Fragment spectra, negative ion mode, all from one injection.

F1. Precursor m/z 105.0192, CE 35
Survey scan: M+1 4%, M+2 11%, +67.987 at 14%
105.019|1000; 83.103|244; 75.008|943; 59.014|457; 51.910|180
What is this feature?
The ion is C3H5O4-. RT 8 s.
Fragment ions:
- m/z 59.014 C2H3O2- (CH2O2 lost)
- m/z 75.008 C2H3O3- (CH2O lost)
- m/z 105.019 C3H5O4- (precursor)

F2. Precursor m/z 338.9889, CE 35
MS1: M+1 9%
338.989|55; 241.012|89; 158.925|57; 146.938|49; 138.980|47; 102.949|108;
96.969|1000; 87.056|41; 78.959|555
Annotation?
Likely formula C6H14O12P2 ([M-H]-, ion C6H13O12P2-). Class: Organooxygen compounds. RT 11 s.
Candidates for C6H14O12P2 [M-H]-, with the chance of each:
- Fosfructose, O=P(O)(O)OCC1OC(O)(COP(=O)(O)O)C(O)C1O: 0.30
- 1,6-di-O-phosphono-fructose, O=C(COP(=O)(O)O)C(O)C(O)C(O)COP(=O)(O)O: 0.14
- Fructose 2,6-bisphosphate, O=P(O)(O)OCC1OC(CO)(OP(=O)(O)O)C(O)C1O: 0.13
- something else: 0.43
Fragment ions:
- m/z 78.959 O3P-
- m/z 96.969 H2O4P-
- m/z 138.980 C2H4O5P-
- m/z 241.012 C6H10O8P- (H3PO4 lost)
- m/z 338.989 C6H13O12P2- (precursor)

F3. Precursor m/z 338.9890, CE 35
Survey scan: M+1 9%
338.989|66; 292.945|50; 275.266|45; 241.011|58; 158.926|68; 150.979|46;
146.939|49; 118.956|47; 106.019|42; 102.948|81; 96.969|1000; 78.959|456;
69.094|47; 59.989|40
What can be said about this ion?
Likely formula C6H14O12P2 ([M-H]-, ion C6H13O12P2-). Class: Organooxygen compounds. RT 16 s.
Candidates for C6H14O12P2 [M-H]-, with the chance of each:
- Fosfructose, O=P(O)(O)OCC1OC(O)(COP(=O)(O)O)C(O)C1O: 0.30
- 1,6-di-O-phosphono-fructose, O=C(COP(=O)(O)O)C(O)C(O)C(O)COP(=O)(O)O: 0.14
- Fructose 2,6-bisphosphate, O=P(O)(O)OCC1OC(CO)(OP(=O)(O)O)C(O)C1O: 0.13
- something else: 0.43
Fragment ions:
- m/z 78.959 O3P-
- m/z 96.969 H2O4P-
- m/z 150.979 C3H4O5P-
- m/z 241.011 C6H10O8P- (H3PO4 lost)
- m/z 338.989 C6H13O12P2- (precursor)

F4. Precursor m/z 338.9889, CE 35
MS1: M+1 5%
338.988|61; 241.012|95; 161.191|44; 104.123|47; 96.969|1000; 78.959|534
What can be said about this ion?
Likely formula C6H14O12P2 ([M-H]-, ion C6H13O12P2-). Class: Organooxygen compounds. RT 22 s.
Candidates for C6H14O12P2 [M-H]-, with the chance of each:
- Fosfructose, O=P(O)(O)OCC1OC(O)(COP(=O)(O)O)C(O)C1O: 0.30
- 1,6-di-O-phosphono-fructose, O=C(COP(=O)(O)O)C(O)C(O)C(O)COP(=O)(O)O: 0.14
- Fructose 2,6-bisphosphate, O=P(O)(O)OCC1OC(CO)(OP(=O)(O)O)C(O)C1O: 0.13
- something else: 0.43
Fragment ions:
- m/z 78.959 O3P-
- m/z 96.969 H2O4P-
- m/z 241.012 C6H10O8P- (H3PO4 lost)
- m/z 338.988 C6H13O12P2- (precursor)

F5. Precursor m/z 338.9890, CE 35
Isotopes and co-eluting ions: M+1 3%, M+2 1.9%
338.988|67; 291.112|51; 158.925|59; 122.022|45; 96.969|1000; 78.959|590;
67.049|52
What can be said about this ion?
Likely formula C6H14O12P2 ([M-H]-, ion C6H13O12P2-). Class: Organooxygen compounds. RT 27 s.
Candidates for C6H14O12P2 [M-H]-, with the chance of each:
- Fosfructose, O=P(O)(O)OCC1OC(O)(COP(=O)(O)O)C(O)C1O: 0.30
- 1,6-di-O-phosphono-fructose, O=C(COP(=O)(O)O)C(O)C(O)C(O)COP(=O)(O)O: 0.14
- Fructose 2,6-bisphosphate, O=P(O)(O)OCC1OC(CO)(OP(=O)(O)O)C(O)C1O: 0.13
- something else: 0.43
Fragment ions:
- m/z 78.959 O3P-
- m/z 96.969 H2O4P-
- m/z 338.988 C6H13O12P2- (precursor)

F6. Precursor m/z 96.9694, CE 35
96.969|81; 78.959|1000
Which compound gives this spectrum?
The ion is H2O4P-. May be an in-source fragment. RT 44 s.
Fragment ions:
- m/z 78.959 O3P- (H2O lost)
- m/z 96.969 H2O4P- (precursor)

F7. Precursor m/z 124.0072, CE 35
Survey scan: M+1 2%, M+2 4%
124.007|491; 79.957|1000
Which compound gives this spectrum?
[M-H]- of C2H7NO3S: Taurine, NCCS(=O)(=O)O. Class: Organic sulfonic acids and derivatives. RT 44 s.
Candidates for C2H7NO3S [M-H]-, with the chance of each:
- Taurine, NCCS(=O)(=O)O: 0.93
- something else: 0.07

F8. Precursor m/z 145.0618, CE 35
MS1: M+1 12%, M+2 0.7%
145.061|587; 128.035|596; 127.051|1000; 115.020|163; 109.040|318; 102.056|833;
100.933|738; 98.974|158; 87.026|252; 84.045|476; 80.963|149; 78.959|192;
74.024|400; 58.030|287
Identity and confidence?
The ion is C5H9N2O3-. Class: Carboxylic acids and derivatives. RT 44 s.
Fragment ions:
- m/z 58.030 C2H4NO- (C3H5NO2 lost)
- m/z 74.024 C2H4NO2- (C3H5NO lost)
- m/z 84.045 C4H6NO- (CH3NO2 lost)
- m/z 102.056 C4H8NO2- (HNCO lost)
- m/z 109.040 C5H5N2O- (2 H2O lost)
- m/z 127.051 C5H7N2O2- (H2O lost)
- m/z 128.035 C5H6NO3- (NH3 lost)
- m/z 145.061 C5H9N2O3- (precursor)

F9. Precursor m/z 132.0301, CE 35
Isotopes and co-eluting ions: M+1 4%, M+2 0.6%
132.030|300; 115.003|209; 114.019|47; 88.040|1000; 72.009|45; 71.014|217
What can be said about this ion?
The ion is C4H6NO4-. Class: Carboxylic acids and derivatives. RT 46 s.
Fragment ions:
- m/z 71.014 C3H3O2- (CH3NO2 lost)
- m/z 72.009 C2H2NO2- (C2H4O2 lost)
- m/z 88.040 C3H6NO2- (CO2 lost)
- m/z 114.019 C4H4NO3- (H2O lost)
- m/z 115.003 C4H3O4- (NH3 lost)
- m/z 132.030 C4H6NO4- (precursor)

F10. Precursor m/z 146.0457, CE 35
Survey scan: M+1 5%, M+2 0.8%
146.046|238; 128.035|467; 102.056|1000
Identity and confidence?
[M-H]- of C5H9NO4: glutamic acid, NC(CCC(=O)O)C(=O)O. Class: Carboxylic acids and derivatives. RT 47 s.
Candidates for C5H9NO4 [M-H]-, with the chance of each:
- glutamic acid, NC(CCC(=O)O)C(=O)O: 0.96
- something else: 0.04
Fragment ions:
- m/z 102.056 C4H8NO2- (CO2 lost)
- m/z 128.035 C5H6NO3- (H2O lost)
- m/z 146.046 C5H8NO4- (precursor)

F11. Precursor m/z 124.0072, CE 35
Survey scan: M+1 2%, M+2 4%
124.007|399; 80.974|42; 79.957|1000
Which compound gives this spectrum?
[M-H]- of C2H7NO3S: Taurine, NCCS(=O)(=O)O. Class: Organic sulfonic acids and derivatives. RT 48 s.
Candidates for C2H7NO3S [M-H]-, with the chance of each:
- Taurine, NCCS(=O)(=O)O: 0.96
- something else: 0.04

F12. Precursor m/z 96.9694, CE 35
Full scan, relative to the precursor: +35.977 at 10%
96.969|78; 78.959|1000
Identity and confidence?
The ion is H2O4P-. May be an in-source fragment. RT 48 s.
Fragment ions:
- m/z 78.959 O3P- (H2O lost)
- m/z 96.969 H2O4P- (precursor)

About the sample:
Sample origin: Homo sapiens
Mass spectrometer: Thermo Fusion Tribrid Orbitrap
Sample metadata: material: colon biopsy; clinical group: non-IBD control; treatment: none (non-IBD control); chromatography: Reversed phase; ACQUITY UPLC CSH C18 (100 x 1 mm, 1.7 um); factor: Control; sample source: Biopsy
Project: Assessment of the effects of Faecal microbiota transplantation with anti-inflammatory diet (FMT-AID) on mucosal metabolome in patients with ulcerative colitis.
